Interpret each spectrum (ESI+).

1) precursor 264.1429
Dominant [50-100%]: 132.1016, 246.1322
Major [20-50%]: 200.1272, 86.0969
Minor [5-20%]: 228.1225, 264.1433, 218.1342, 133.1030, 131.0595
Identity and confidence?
Likely formula C11H21NO6 ([M+H]+, ion C11H22NO6+). Likely class: Carboxylic acids and derivatives. Confidence 0.96. RT = 0.4 min.
Peak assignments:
264.1433: precursor
246.1322: C11H20NO5+ (H2O lost)
228.1225: C11H18NO4+ (2 H2O lost)
200.1272: C10H18NO3+ (CH2O2 + H2O lost)
132.1016: C6H14NO2+
86.0969: C5H12N+
Possible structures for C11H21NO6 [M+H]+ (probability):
CC(C)CC(NCC(=O)C(O)C(O)CO)C(=O)O: 0.08
CC(C)CC(NC1OC(CO)C(O)C1O)C(=O)O (in silico): 0.03
CC(C)CC(NC(=O)CC(O)C(O)CO)C(=O)O (in silico): 0.03
other: 0.86

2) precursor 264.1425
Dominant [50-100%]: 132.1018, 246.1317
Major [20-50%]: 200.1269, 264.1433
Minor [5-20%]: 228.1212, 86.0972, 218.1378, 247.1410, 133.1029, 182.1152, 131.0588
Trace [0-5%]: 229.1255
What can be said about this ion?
Likely formula C11H21NO6 ([M+H]+, ion C11H22NO6+). Likely class: Carboxylic acids and derivatives. Confidence 0.93. RT = 0.4 min.
Peak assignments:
264.1433: precursor
246.1317: C11H20NO5+ (H2O lost)
228.1212: C11H18NO4+ (2 H2O lost)
218.1378: C10H20NO4+ (CH2O2 lost)
200.1269: C10H18NO3+ (CH2O2 + H2O lost)
182.1152: C10H16NO2+ (CH6O4 lost)
132.1018: C6H14NO2+
86.0972: C5H12N+
Possible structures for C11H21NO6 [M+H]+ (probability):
CC(C)CC(NCC(=O)C(O)C(O)CO)C(=O)O: 0.19
CC(C)CC(NCC1(O)OCC(O)C1O)C(=O)O (in silico): 0.11
CCC(C)C(NCC(=O)C(O)C(O)CO)C(=O)O: 0.04
other: 0.66

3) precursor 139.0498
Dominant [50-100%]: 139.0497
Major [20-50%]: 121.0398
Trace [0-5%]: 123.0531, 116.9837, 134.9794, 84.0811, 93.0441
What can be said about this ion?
Likely formula C6H6N2O2 ([M+H]+, ion C6H7N2O2+). Confidence 0.99. RT = 0.4 min.
Peak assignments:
139.0497: precursor
121.0398: C6H5N2O+ (H2O lost)
93.0441: C5H5N2+ (CH2O2 lost)
Possible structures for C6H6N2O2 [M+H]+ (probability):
Urocanic acid, O=C(O)C=Cc1cnc[nH]1: 0.47
2-aminonicotinic acid, Nc1ncccc1C(=O)O: 0.06
other: 0.47

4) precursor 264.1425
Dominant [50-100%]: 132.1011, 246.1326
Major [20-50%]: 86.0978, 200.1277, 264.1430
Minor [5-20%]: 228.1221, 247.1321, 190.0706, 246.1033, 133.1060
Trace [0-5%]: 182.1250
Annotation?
Likely formula C11H21NO6 ([M+H]+, ion C11H22NO6+). Likely class: Carboxylic acids and derivatives. Confidence 0.95. RT = 0.4 min.
Peak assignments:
264.1430: precursor
246.1326: C11H20NO5+ (H2O lost)
228.1221: C11H18NO4+ (2 H2O lost)
200.1277: C10H18NO3+ (CH2O2 + H2O lost)
190.0706: C7H12NO5+ (C4H10O lost)
132.1011: C6H14NO2+
Possible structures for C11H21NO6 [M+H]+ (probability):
CC(C)CC(NCC(=O)C(O)C(O)CO)C(=O)O: 0.08
CC(C)CC(NC1OC(CO)C(O)C1O)C(=O)O (in silico): 0.03
CC(C)CC(NC(=O)CC(O)C(O)CO)C(=O)O (in silico): 0.03
other: 0.86

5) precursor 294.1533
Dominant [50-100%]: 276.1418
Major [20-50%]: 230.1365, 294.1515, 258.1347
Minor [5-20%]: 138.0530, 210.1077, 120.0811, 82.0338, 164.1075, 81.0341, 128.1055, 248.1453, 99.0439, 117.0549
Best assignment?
Likely formula C12H23NO7 ([M+H]+, ion C12H24NO7+). Confidence 0.99. RT = 0.7 min.
Peak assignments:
294.1515: precursor
276.1418: C12H22NO6+ (H2O lost)
230.1365: C11H20NO4+ (CH2O2 + H2O lost)
164.1075: C10H14NO+
138.0530: C7H8NO2+
128.1055: C7H14NO+
120.0811: C8H10N+
117.0549: C5H9O3+
99.0439: C5H7O2+
81.0341: C5H5O+
Possible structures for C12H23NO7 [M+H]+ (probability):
CC(C)CC(NC(C=O)C(O)C(O)C(O)CO)C(=O)O: 0.07
CCC(C)C(N)C(=O)OC(C=O)C(O)C(O)C(O)CO: 0.04
other: 0.89

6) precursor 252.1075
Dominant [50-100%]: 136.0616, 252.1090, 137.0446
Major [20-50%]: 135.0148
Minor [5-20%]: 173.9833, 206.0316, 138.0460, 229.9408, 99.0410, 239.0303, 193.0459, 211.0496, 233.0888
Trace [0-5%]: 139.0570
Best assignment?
Likely formula C10H13N5O3 ([M+H]+, ion C10H14N5O3+). Confidence 0.94. RT = 0.8 min.
Peak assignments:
252.1090: precursor
137.0446: C5H5N4O+
136.0616: C5H6N5+
Possible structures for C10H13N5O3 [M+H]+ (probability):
cordycepin, Nc1ncnc2c1ncn2C1OC(CO)CC1O: 0.10
5'-deoxyadenosine, CC1OC(n2cnc3c(N)ncnc32)C(O)C1O: 0.06
other: 0.84

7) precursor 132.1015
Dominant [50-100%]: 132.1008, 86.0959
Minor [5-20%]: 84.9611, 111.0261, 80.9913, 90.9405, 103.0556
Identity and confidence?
Likely formula C6H13NO2 ([M+H]+, ion C6H14NO2+). Likely class: Carboxylic acids and derivatives. Confidence 0.99. RT = 0.8 min.
Peak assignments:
132.1008: precursor
86.0959: C5H12N+ (CH2O2 lost)
Possible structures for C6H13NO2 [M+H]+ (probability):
Isoleucine, CCC(C)C(N)C(=O)O: 0.18
Leucine, CC(C)CC(N)C(=O)O: 0.04
other: 0.78

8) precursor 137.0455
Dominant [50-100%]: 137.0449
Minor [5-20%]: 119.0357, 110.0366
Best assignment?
Likely formula C5H4N4O ([M+H]+, ion C5H5N4O+). Confidence 1.00. RT = 1.0 min.
Peak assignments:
137.0449: precursor
119.0357: C5H3N4+ (H2O lost)
Possible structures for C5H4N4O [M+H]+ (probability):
Allopurinol, Oc1ncnc2n[nH]cc12: 0.32
Hypoxanthine, Oc1ncnc2nc[nH]c12: 0.10
2-Hydroxypurine, O=c1ncc2[nH]cnc2[nH]1: 0.04
3,4-dihydroimidazo[4,5-b]pyrazin-5-one, O=c1cnc2nc[nH]c2[nH]1: 0.04
other: 0.50

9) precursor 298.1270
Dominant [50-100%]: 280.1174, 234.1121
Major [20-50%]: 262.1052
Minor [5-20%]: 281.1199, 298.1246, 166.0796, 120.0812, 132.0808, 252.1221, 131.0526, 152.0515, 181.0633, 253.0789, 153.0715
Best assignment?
Likely formula C14H19NO6 ([M+H]+, ion C14H20NO6+). Confidence 0.72. RT = 1.5 min.
Peak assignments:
298.1246: precursor
280.1174: C14H18NO5+ (H2O lost)
262.1052: C14H16NO4+ (2 H2O lost)
252.1221: C13H18NO4+ (CH2O2 lost)
234.1121: C13H16NO3+ (CH2O2 + H2O lost)
181.0633: C13H9O+
132.0808: C9H10N+
120.0812: C8H10N+

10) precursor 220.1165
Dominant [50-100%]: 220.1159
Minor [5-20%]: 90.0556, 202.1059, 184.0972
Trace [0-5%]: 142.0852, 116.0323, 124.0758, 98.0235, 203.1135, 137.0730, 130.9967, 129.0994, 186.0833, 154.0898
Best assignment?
[M+H]+ of C9H17NO5. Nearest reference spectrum pantothenic acid, CC(C)(CO)C(O)C(=O)NCCC(=O)O; the fit is partial, so an isomer is as likely. Class: Organic oxygen compounds / Organooxygen compounds. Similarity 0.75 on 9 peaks. RT = 1.6 min.
Peak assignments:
220.1159: precursor
202.1059: C9H16NO4+ (H2O lost)
184.0972: C9H14NO3+ (2 H2O lost)
142.0852: C7H12NO2+ (C2H6O3 lost)
124.0758: C7H10NO+ (C2H8O4 lost)
116.0323: C4H6NO3+
98.0235: C4H4NO2+
90.0556: C3H8NO2+

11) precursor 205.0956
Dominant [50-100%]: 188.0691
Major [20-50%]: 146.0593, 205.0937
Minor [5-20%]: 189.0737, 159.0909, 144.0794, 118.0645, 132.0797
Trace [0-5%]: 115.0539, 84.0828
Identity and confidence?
Tryptophan, C11H12N2O2, [M+H]+, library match (level 2). SMILES NC(Cc1c[nH]c2ccccc12)C(=O)O The isomer O=C(O)CNCc1c[nH]c2ccccc12 fits about as well. Compound class: Indoles and derivatives. RT = 1.7 min.
Peak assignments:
188.0691: C11H10NO2+ (NH3 lost)
159.0909: C10H11N2+ (CH2O2 lost)
146.0593: C9H8NO+ (C2H5NO lost)
144.0794: C10H10N+ (CH3NO2 lost)
132.0797: C9H10N+ (C2H3NO2 lost)
118.0645: C8H8N+ (C3H5NO2 lost)
115.0539: C9H7+ (C2H6N2O2 lost)

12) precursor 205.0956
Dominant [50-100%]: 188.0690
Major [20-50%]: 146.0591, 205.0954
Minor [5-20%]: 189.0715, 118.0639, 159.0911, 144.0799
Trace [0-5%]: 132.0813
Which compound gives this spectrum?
C11H12N2O2, seen as [M+H]+. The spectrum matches Tryptophan, NC(Cc1c[nH]c2ccccc12)C(=O)O (MSI level 2). The spectrum does not separate it from O=C(O)CNCc1c[nH]c2ccccc12. Belongs to Organoheterocyclic compounds / Indoles and derivatives. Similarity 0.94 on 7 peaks. RT = 1.7 min.
Peak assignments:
205.0954: precursor
188.0690: C11H10NO2+ (NH3 lost)
159.0911: C10H11N2+ (CH2O2 lost)
146.0591: C9H8NO+ (C2H5NO lost)
144.0799: C10H10N+ (CH3NO2 lost)
132.0813: C9H10N+ (C2H3NO2 lost)
118.0639: C8H8N+ (C3H5NO2 lost)

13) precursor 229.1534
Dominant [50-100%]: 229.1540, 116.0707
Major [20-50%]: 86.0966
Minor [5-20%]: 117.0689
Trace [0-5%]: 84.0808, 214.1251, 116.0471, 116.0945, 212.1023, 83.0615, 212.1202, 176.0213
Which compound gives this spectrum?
Likely formula C11H20N2O3 ([M+H]+, ion C11H21N2O3+). Likely class: Carboxylic acids and derivatives. Confidence 0.93. RT = 1.8 min.
Peak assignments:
229.1540: precursor
117.0689: C9H9+
116.0707: C5H10NO2+
86.0966: C5H12N+
84.0808: C5H10N+

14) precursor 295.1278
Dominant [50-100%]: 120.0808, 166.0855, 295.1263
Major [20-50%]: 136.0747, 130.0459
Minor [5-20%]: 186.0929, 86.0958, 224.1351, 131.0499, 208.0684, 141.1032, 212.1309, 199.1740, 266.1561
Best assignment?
Likely formula C14H18N2O5 ([M+H]+, ion C14H19N2O5+). Likely class: Carboxylic acids and derivatives. Confidence 0.96. RT = 2.0 min.
Peak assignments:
295.1263: precursor
166.0855: C9H12NO2+
136.0747: C8H10NO+
120.0808: C8H10N+
86.0958: C5H12N+
Possible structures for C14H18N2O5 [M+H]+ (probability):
Glutamylphenylalanine, NC(CCC(=O)NC(Cc1ccccc1)C(=O)O)C(=O)O: 0.35
other: 0.65

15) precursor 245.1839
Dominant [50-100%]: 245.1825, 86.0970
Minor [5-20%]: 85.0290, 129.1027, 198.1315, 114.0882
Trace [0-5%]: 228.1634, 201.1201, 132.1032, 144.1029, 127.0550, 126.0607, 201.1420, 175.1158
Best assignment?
Likely formula C12H24N2O3 ([M+H]+, ion C12H25N2O3+). Likely class: Carboxylic acids and derivatives. Confidence 0.91. RT = 2.0 min.
Peak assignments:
245.1825: precursor
129.1027: C6H13N2O+
127.0550: C10H7+
86.0970: C5H12N+
85.0290: C4H5O2+
Possible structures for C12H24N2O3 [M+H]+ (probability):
Leucylleucine, CC(C)CC(N)C(=O)NC(CC(C)C)C(=O)O: 0.19
H-Leu-Ile-OH, CCC(C)C(NC(=O)C(N)CC(C)C)C(=O)O: 0.06
other: 0.75

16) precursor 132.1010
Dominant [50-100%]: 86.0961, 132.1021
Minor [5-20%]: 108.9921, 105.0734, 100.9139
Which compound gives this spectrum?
Likely formula C6H13NO2 ([M+H]+, ion C6H14NO2+). Likely class: Carboxylic acids and derivatives. Confidence 0.97. RT = 2.1 min.
Peak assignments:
132.1021: precursor
86.0961: C5H12N+ (CH2O2 lost)
Possible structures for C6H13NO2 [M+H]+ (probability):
Isoleucine, CCC(C)C(N)C(=O)O: 0.30
Leucine, CC(C)CC(N)C(=O)O: 0.04
other: 0.66

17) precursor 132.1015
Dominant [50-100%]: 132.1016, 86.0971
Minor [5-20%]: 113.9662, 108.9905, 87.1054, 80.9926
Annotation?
Likely formula C6H13NO2 ([M+H]+, ion C6H14NO2+). Likely class: Carboxylic acids and derivatives. Confidence 0.98. RT = 2.1 min.
Peak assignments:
132.1016: precursor
86.0971: C5H12N+ (CH2O2 lost)
Possible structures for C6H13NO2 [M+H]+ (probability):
Isoleucine, CCC(C)C(N)C(=O)O: 0.30
Leucine, CC(C)CC(N)C(=O)O: 0.05
other: 0.65

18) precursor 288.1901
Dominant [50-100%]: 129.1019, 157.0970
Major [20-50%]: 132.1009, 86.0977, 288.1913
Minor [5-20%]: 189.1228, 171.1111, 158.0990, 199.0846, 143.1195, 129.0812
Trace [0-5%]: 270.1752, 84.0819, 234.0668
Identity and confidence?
Likely formula C13H25N3O4 ([M+H]+, ion C13H26N3O4+). Confidence 0.95. RT = 2.2 min.
Peak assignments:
288.1913: precursor
189.1228: C8H17N2O3+ (C5H9NO lost)
171.1111: C8H15N2O2+
157.0970: C7H13N2O2+
132.1009: C6H14NO2+
129.1019: C6H13N2O+
Possible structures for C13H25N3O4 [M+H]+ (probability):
Gly-Val-Leu, CC(C)CC(NC(=O)C(NC(=O)CN)C(C)C)C(=O)O: 0.16
Gly-Leu-Val, CC(C)CC(NC(=O)CN)C(=O)NC(C(=O)O)C(C)C: 0.11
Gly-Val-Ile, CCC(C)C(NC(=O)C(NC(=O)CN)C(C)C)C(=O)O: 0.09
Gly-Ile-Val, CCC(C)C(NC(=O)CN)C(=O)NC(C(=O)O)C(C)C: 0.07
other: 0.57

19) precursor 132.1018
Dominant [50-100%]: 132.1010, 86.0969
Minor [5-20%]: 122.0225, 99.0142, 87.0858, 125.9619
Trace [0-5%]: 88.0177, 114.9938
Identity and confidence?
Likely formula C6H13NO2 ([M+H]+, ion C6H14NO2+). Likely class: Carboxylic acids and derivatives. Confidence 0.99. RT = 2.2 min.
Peak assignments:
132.1010: precursor
86.0969: C5H12N+ (CH2O2 lost)
Possible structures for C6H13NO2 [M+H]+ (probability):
Isoleucine, CCC(C)C(N)C(=O)O: 0.11
Leucine, CC(C)CC(N)C(=O)O: 0.05
other: 0.84

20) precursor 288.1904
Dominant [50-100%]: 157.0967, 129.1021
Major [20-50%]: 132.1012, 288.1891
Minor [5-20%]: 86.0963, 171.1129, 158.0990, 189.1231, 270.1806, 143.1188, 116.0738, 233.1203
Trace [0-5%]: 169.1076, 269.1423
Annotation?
Likely formula C13H25N3O4 ([M+H]+, ion C13H26N3O4+). Confidence 0.95. RT = 2.2 min.
Peak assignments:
288.1891: precursor
270.1806: C13H24N3O3+ (H2O lost)
189.1231: C8H17N2O3+ (C5H9NO lost)
171.1129: C8H15N2O2+
157.0967: C7H13N2O2+
132.1012: C6H14NO2+
129.1021: C6H13N2O+
86.0963: C5H12N+
Possible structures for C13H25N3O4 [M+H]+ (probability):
Gly-Val-Leu, CC(C)CC(NC(=O)C(NC(=O)CN)C(C)C)C(=O)O: 0.16
Gly-Leu-Val, CC(C)CC(NC(=O)CN)C(=O)NC(C(=O)O)C(C)C: 0.11
Gly-Val-Ile, CCC(C)C(NC(=O)C(NC(=O)CN)C(C)C)C(=O)O: 0.09
Gly-Ile-Val, CCC(C)C(NC(=O)CN)C(=O)NC(C(=O)O)C(C)C: 0.07
other: 0.57

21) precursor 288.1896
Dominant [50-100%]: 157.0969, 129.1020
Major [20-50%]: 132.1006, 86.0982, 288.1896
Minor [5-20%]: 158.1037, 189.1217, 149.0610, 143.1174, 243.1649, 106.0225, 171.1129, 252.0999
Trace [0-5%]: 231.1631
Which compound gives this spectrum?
Likely formula C13H25N3O4 ([M+H]+, ion C13H26N3O4+). Confidence 0.93. RT = 2.2 min.
Peak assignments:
288.1896: precursor
189.1217: C8H17N2O3+ (C5H9NO lost)
171.1129: C8H15N2O2+
157.0969: C7H13N2O2+
143.1174: C7H15N2O+
132.1006: C6H14NO2+
129.1020: C6H13N2O+
Possible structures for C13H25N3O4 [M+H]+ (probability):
Gly-Val-Leu, CC(C)CC(NC(=O)C(NC(=O)CN)C(C)C)C(=O)O: 0.16
Gly-Leu-Val, CC(C)CC(NC(=O)CN)C(=O)NC(C(=O)O)C(C)C: 0.11
Gly-Val-Ile, CCC(C)C(NC(=O)C(NC(=O)CN)C(C)C)C(=O)O: 0.09
Gly-Ile-Val, CCC(C)C(NC(=O)CN)C(=O)NC(C(=O)O)C(C)C: 0.07
other: 0.57

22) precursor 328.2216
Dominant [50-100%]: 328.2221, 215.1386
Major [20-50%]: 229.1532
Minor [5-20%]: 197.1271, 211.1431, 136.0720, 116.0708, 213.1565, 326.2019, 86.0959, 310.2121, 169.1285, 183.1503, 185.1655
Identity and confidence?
Likely formula C16H29N3O4 ([M+H]+, ion C16H30N3O4+). Confidence 0.95. RT = 2.3 min.
Peak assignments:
328.2221: precursor
310.2121: C16H28N3O3+ (H2O lost)
229.1532: C11H21N2O3+ (C5H9NO lost)
215.1386: C10H19N2O3+
211.1431: C11H19N2O2+
197.1271: C10H17N2O2+
185.1655: C10H21N2O+
136.0720: C3H10N3O3+
116.0708: C5H10NO2+
86.0959: C5H12N+
Possible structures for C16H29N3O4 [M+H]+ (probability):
Ile-Pro-Val, CCC(C)C(N)C(=O)N1CCCC1C(=O)NC(C(=O)O)C(C)C: 0.16
Diprotin B, CC(C)CC(NC(=O)C1CCCN1C(=O)C(N)C(C)C)C(=O)O: 0.07
CCC(C)C(NC(=O)C1CCCN1C(=O)C(N)C(C)C)C(=O)O: 0.04
other: 0.73

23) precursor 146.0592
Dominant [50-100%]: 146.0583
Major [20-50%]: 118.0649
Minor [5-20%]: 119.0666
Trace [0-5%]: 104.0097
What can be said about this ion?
Ion formula C9H8NO+; adduct and structure open. Confidence 1.00. RT = 2.9 min.
Peak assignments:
146.0583: precursor
118.0649: C8H8N+ (CO lost)

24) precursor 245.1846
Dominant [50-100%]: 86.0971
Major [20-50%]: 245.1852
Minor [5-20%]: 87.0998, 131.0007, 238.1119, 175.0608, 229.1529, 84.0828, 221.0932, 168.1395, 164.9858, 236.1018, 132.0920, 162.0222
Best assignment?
Likely formula C12H24N2O3 ([M+H]+, ion C12H25N2O3+). Likely class: Carboxylic acids and derivatives. Confidence 0.93. RT = 3.0 min.
Peak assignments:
245.1852: precursor
229.1529: C11H21N2O3+ (CH4 lost)
86.0971: C5H12N+

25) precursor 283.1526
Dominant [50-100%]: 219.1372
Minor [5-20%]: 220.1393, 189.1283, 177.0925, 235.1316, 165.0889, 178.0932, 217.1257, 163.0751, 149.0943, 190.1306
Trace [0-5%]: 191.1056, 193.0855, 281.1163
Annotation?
Likely formula C15H22O5 ([M+H]+, ion C15H23O5+). Confidence 0.93. RT = 3.2 min.
Peak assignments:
235.1316: C14H19O3+ (CH4O2 lost)
219.1372: C14H19O2+ (CH2O2 + H2O lost)
193.0855: C11H13O3+ (C4H10O2 lost)
191.1056: C12H15O2+ (C3H8O3 lost)
165.0889: C10H13O2+
163.0751: C10H11O2+
149.0943: C10H13O+

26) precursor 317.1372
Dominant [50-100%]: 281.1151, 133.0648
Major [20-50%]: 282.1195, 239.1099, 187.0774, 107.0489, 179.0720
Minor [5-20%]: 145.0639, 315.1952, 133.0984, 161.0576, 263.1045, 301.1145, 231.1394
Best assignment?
Ion formula C18H21O5+; adduct and structure open. This ion alone may not settle the call. Confidence 0.90. RT = 3.2 min.
Peak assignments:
281.1151: C18H17O3+ (2 H2O lost)
263.1045: C18H15O2+ (3 H2O lost)
161.0576: C10H9O2+
145.0639: C10H9O+
133.0648: C9H9O+
107.0489: C7H7O+

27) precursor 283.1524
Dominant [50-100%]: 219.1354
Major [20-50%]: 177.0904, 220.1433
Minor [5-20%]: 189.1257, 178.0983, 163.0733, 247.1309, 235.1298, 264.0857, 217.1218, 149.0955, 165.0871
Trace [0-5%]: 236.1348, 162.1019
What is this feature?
Ion formula C15H23O5+; adduct and structure open. Confidence 1.00. RT = 3.2 min.
Peak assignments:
247.1309: C15H19O3+ (2 H2O lost)
235.1298: C14H19O3+ (CH4O2 lost)
219.1354: C14H19O2+ (CH2O2 + H2O lost)
217.1218: C14H17O2+ (CH6O3 lost)
189.1257: C13H17O+ (C2H6O4 lost)
177.0904: C11H13O2+
163.0733: C10H11O2+
149.0955: C10H13O+

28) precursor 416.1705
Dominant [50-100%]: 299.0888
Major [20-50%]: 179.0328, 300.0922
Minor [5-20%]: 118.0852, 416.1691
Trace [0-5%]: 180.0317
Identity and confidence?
Ion formula C22H26NO7+; adduct and structure open. Confidence 0.90. RT = 3.3 min.
Peak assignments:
416.1691: precursor
299.0888: C17H15O5+
179.0328: C9H7O4+
118.0852: C5H12NO2+

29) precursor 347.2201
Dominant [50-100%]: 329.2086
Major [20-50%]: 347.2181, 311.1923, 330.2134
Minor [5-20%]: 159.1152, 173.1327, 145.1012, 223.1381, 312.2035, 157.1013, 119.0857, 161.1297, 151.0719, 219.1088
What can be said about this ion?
Ion formula C21H31O4+; adduct and structure open. Confidence 1.00. RT = 3.4 min.
Peak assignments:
347.2181: precursor
329.2086: C21H29O3+ (H2O lost)
173.1327: C13H17+
159.1152: C12H15+
157.1013: C12H13+
145.1012: C11H13+
119.0857: C9H11+
Possible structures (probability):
CC12CCC(O)CC1=CCC1C2CCC2(C)C1CC1OC12C(=O)CO as [M+H]+: 0.23
CC12CCC(O)CC1=CCC1C2CCC2(C)C3C4COC12OC3CO4 as [M+H]+: 0.10
3a,11b,21-Trihydroxy-20-oxo-5b-pregnan-18-al, CC12CCC(O)CC1CCC1C2C(O)CC2(C=O)C(C(=O)CO)CCC12 as [M+H-H2O]+: 0.04
other: 0.63

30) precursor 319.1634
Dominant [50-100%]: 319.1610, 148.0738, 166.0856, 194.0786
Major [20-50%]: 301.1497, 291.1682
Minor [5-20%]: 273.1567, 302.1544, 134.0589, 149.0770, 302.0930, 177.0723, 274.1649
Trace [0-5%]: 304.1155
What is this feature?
Likely formula C17H22N2O4 ([M+H]+, ion C17H23N2O4+). Confidence 0.92. RT = 3.5 min.
Peak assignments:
319.1610: precursor
291.1682: C16H23N2O3+ (CO lost)
273.1567: C16H21N2O2+ (CH2O2 lost)
194.0786: C10H12NO3+
166.0856: C9H12NO2+
148.0738: C9H10NO+
134.0589: C8H8NO+

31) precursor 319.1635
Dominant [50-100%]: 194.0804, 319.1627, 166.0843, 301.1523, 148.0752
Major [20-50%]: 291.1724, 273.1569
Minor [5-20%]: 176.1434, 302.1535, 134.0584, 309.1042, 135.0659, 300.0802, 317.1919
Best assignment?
Likely formula C17H22N2O4 ([M+H]+, ion C17H23N2O4+). Confidence 0.91. RT = 3.5 min.
Peak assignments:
319.1627: precursor
301.1523: C17H21N2O3+ (H2O lost)
273.1569: C16H21N2O2+ (CH2O2 lost)
194.0804: C10H12NO3+
176.1434: C12H18N+
166.0843: C9H12NO2+
148.0752: C9H10NO+
135.0659: C5H11O4+
134.0584: C8H8NO+

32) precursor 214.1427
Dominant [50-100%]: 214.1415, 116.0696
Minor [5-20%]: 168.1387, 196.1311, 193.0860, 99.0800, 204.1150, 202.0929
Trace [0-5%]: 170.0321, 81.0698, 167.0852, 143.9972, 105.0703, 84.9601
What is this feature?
Likely formula C11H19NO3 ([M+H]+, ion C11H20NO3+). Likely class: Carboxylic acids and derivatives. Confidence 0.95. RT = 3.6 min.
Peak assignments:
214.1415: precursor
196.1311: C11H18NO2+ (H2O lost)
168.1387: C10H18NO+ (CH2O2 lost)
116.0696: C5H10NO2+ (C6H10O lost)
105.0703: C8H9+
99.0800: C6H11O+
81.0698: C6H9+
Possible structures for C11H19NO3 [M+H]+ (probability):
1-(4-methylpentanoyl)pyrrolidine-2-carboxylic acid, CC(C)CCC(=O)N1CCCC1C(=O)O (in silico): 0.10
1-hexanoylpyrrolidine-2-carboxylic acid, CCCCCC(=O)N1CCCC1C(=O)O: 0.04
other: 0.86

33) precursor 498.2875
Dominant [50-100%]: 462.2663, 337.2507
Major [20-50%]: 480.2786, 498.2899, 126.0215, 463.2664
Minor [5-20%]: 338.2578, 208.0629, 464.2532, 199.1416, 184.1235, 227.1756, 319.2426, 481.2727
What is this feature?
[M+H-H2O]+ of C26H45NO7S: Taurocholic acid, CC(CCC(=O)NCCS(=O)(=O)O)C1CCC2C3C(O)CC4CC(O)CCC4(C)C3CC(O)C12C, or an isomer much like it. Likely class: Steroids and steroid derivatives. Confidence 0.93. RT = 3.6 min.
Peak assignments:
498.2899: precursor
480.2786: C26H42NO5S+ (H2O lost)
462.2663: C26H40NO4S+ (2 H2O lost)
337.2507: C24H33O+
208.0629: C7H14NO4S+
126.0215: C2H8NO3S+
Possible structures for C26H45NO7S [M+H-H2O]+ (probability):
Taurocholic acid, CC(CCC(=O)NCCS(=O)(=O)O)C1CCC2C3C(O)CC4CC(O)CCC4(C)C3CC(O)C12C: 0.46
CC(CCC(=O)NCCS(=O)(=O)O)C1CCC2C3(O)CCC4CC(O)CCC4(C)C3CC(O)C12C: 0.07
other: 0.47

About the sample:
Sample origin: Mus musculus
Acquired on: maXis
Preparation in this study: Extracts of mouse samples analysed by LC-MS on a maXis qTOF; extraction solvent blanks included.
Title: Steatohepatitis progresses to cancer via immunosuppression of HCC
